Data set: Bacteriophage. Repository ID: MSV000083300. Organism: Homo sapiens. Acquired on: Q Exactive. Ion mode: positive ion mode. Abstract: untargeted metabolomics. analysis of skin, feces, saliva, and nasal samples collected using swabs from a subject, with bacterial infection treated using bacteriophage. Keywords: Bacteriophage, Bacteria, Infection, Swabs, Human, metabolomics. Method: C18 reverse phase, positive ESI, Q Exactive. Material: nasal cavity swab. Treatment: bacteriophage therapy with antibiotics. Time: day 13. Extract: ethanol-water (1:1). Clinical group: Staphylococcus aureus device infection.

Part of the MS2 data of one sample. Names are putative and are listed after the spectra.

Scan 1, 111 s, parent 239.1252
239.1255 = 100 precursor
89.0598 = 15 C4H9O2+
221.1148 = 11 C11H18NaO3+ loss of H2O
133.0861 = 5 C6H13O3+
123.0420 = 3 C5H8NaO2+
95.0490 = 2 C6H7O+
106.0790 = 1
83.0784 = 1
64.0880 = 1
50.0196 = 1
Scan 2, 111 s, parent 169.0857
141.0545 = 100 C7H9O3+ loss of C2H4
169.0860 = 74 precursor
123.0804 = 50 C8H11O+ loss of CH2O2
125.0597 = 43 C7H9O2+ loss of C2H4O
109.0285 = 30 C6H5O2+ loss of C3H8O
111.0440 = 28 C6H7O2+ loss of C3H6O
97.0648 = 22 C6H9O+ loss of C3H4O2
126.0311 = 20 C6H6O3+•
151.0753 = 17 C9H11O2+ loss of H2O
95.0855 = 15 C7H11+ loss of C2H2O3
Scan 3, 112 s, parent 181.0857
163.0753 = 100 C10H11O2+ loss of H2O
181.0856 = 95 precursor
135.0804 = 70 C9H11O+ loss of CH2O2
95.0491 = 48 C6H7O+ loss of C4H6O2
99.0441 = 42 C5H7O2+ loss of C5H6O
171.0650 = 30
93.0700 = 19 C7H9+ loss of C3H4O3
153.0910 = 18 C9H13O2+ loss of CO
121.0649 = 16 C8H9O+ loss of C2H4O2
123.0804 = 14 C8H11O+ loss of C2H2O2
Scan 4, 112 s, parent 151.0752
123.0804 = 100 C8H11O+ loss of CO
151.0755 = 21 precursor
105.0699 = 20 C8H9+ loss of CH2O2
95.0855 = 15 C7H11+ loss of C2O2
109.0648 = 8 C7H9O+ loss of C2H2O
67.0545 = 7 C5H7+ loss of C4H4O2
133.0646 = 6 C9H9O+ loss of H2O
79.0544 = 6 C6H7+ loss of C3H4O2
95.0492 = 5 C6H7O+ loss of C3H4O
141.0546 = 5
Scan 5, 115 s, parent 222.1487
222.1487 = 100 precursor
136.1120 = 77 C9H14N+ loss of C4H6O2
87.0441 = 38 C4H7O2+
176.0695 = 4
213.2140 = 3
51.0099 = 2

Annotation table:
1 (239.1252): Ion C11H20NaO4+, likely [M+Na]+ of C11H20O4; structure open.
2 (169.0857): Ion formula C9H13O3+; adduct and structure open.
3 (181.0857): Ion formula C10H13O3+; adduct and structure open.
4 (151.0752): Ion formula C9H11O2+; adduct and structure open.
5 (222.1487): Ion formula C13H20NO2+; adduct and structure open.
